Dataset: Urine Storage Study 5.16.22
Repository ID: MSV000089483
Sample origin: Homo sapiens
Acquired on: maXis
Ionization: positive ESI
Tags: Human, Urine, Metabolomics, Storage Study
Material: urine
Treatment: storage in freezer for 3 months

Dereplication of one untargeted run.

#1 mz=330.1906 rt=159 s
330.1913:494[precursor] 253.1043:128[C13H17O5+ loss of C3H11NO] 157.0864:92 153.0997:81 151.0739:734[C9H11O2+ loss of C7H17NO4] 144.1004:186[C7H14NO2+ loss of C9H14O4] 133.0655:95 124.0832:91 123.0792:999[C8H11O+] 109.0668:85 107.0856:79[C8H11+] 95.0855:269[C7H11+] 85.0276:652[C4H5O2+] 81.0698:142[C6H9+]
Which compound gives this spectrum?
Lipid: CAR 9:2;O2 (C16H27NO6, [M+H]+). The places of the oxygens and of any double bond are not determined.

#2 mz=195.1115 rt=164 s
195.1108:33[precursor] 177.1011:44[C10H13N2O+ loss of H2O] 150.1096:96 149.1061:999[C9H13N2+ loss of CH2O2] 139.0856:58[C7H11N2O+ loss of C3H4O] 136.0985:71 135.0910:84[C8H11N2+ loss of C2H4O2] 133.0723:29 123.0903:248[C7H11N2+ loss of C3H4O2] 122.0823:191 121.0752:124[C7H9N2+ loss of C3H6O2] 108.0653:22 107.0589:74[C6H7N2+ loss of C4H8O2] 80.0496:44[C5H6N+ loss of C5H9NO2]
What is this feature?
Likely formula C10H14N2O2 ([M+H]+, ion C10H15N2O2+). Likely class: Diazines. Estimated probability 0.96.
Chance of each structure for C10H14N2O2 [M+H]+: 4-(5,6-dimethylpyrazin-2-yl)butanoic acid, Cc1ncc(CCCC(=O)O)nc1C: 10%; Cc1cnc(C)c(CCCC(=O)O)n1 (in silico): 7%; Cc1cnc(CCCC(=O)O)c(C)n1 (in silico): 4%; none of these: 79%

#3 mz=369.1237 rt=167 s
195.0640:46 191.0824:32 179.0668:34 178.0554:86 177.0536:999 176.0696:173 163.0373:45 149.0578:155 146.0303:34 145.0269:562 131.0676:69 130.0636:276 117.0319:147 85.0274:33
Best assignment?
No confident match or formula.

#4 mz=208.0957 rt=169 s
194.1209:60 162.0963:75 154.0661:101 148.0756:164[C9H10NO+ loss of C2H4O2] 146.0820:77 146.0566:111 138.1224:58 136.1138:53 120.0799:232[C8H10N+ loss of C3H4O3] 114.0921:85 106.0635:999[C7H8N+ loss of C4H6O3] 103.0525:78[C8H7+ loss of C3H7NO3] 91.0529:226[C7H7+ loss of C4H7NO3] 70.0639:62[C4H8N+ loss of C7H6O3]
What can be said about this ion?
Likely formula C11H13NO3 ([M+H]+, ion C11H14NO3+). Estimated probability 0.94.

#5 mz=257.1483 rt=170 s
240.1014:62 213.1093:66[C11H17O4+ loss of CH4N2] 147.0743:151[C5H11N2O3+ loss of C7H10O] 135.0804:88[C9H11O+ loss of C3H10N2O3] 134.0948:85[C9H12N+ loss of C3H9NO4] 130.0488:999[C5H8NO3+ loss of C7H13NO] 129.0643:86[C5H9N2O2+ loss of C7H12O2] 128.1037:110 125.0592:63[C7H9O2+ loss of C5H12N2O2] 121.0674:62 119.0826:64 111.0811:75 84.0420:425 83.0824:61
Best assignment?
Composition C12H21N2O4+; not identified further. Likely class: Carboxylic acids and derivatives. Estimated probability 1.00.
Chance of each structure for C12H20N2O4 [M+H]+: N(2)-[(2E)-3-methylhex-2-enoyl]-glutamine, CCCC(C)=CC(=O)NC(CCC(N)=O)C(=O)O: 17%; 5-amino-2-(hept-2-enoylamino)-5-oxopentanoic acid, CCCCC=CC(=O)NC(CCC(N)=O)C(=O)O (in silico): 6%; none of these: 77%

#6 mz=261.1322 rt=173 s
189.0898:403[C12H13O2+ loss of H8O4] 183.0996:211[C10H15O3+ loss of C2H6O3] 165.0897:548[C10H13O2+ loss of C2H8O4] 161.0954:680[C11H13O+ loss of CH8O5] 147.0795:361[C10H11O+ loss of C2H10O5] 137.0946:467[C9H13O+ loss of C3H8O5] 133.0996:538[C10H13+ loss of C2H8O6] 125.0581:559[C7H9O2+ loss of C5H12O4] 119.0840:999[C9H11+ loss of C3H10O6] 111.0415:202 105.0688:460[C8H9+ loss of C4H12O6] 97.0642:303[C6H9O+ loss of C6H12O5] 91.0531:410[C7H7+ loss of C5H14O6] 81.0315:220[C5H5O+ loss of C7H16O5]
Annotation?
Likely formula C12H20O6 ([M+H]+, ion C12H21O6+). Estimated probability 0.95.

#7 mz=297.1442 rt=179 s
255.1357:39 251.1375:36 239.1391:64 209.1282:53[C11H17N2O2+ loss of C3H4O3] 197.1270:216[C10H17N2O2+ loss of C4H4O3] 192.1012:427[C11H14NO2+ loss of C3H7NO3] 174.0885:46[C11H12NO+ loss of C3H9NO4] 164.1070:43 150.0886:41[C9H12NO+ loss of C5H9NO4] 146.0952:129[C10H12N+ loss of C4H9NO5] 135.0977:90 134.0954:999[C9H12N+ loss of C5H9NO5] 130.0842:51[C6H12NO2+ loss of C8H9NO3] 84.0803:83[C5H10N+]
Annotation?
Likely formula C14H20N2O5 ([M+H]+, ion C14H21N2O5+). Likely class: Carboxylic acids and derivatives. Estimated probability 0.96.
Chance of each structure for C14H20N2O5 [M+H]+: CC(=O)NC(CCCCn1cccc1C(=O)CO)C(=O)O (in silico): 11%; CC(=O)NC(CCCCn1c(C=O)ccc1CO)C(=O)O (in silico): 3%; none of these: 86%

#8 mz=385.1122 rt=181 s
207.0894:63 207.0653:113 206.0881:85 205.0851:60[C12H13O3+ loss of C5H8O7] 192.0632:61 191.0683:143[C11H11O3+ loss of C6H10O7] 178.0580:78 177.0534:999[C10H9O3+] 163.0388:105[C9H7O3+] 149.0580:60[C9H9O2+] 145.0271:159[C9H5O2+] 141.0185:85 117.0313:74[C8H5O+] 95.0475:459[C6H7O+]
What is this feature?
Likely formula C17H20O10 ([M+H]+, ion C17H21O10+). Estimated probability 0.90.
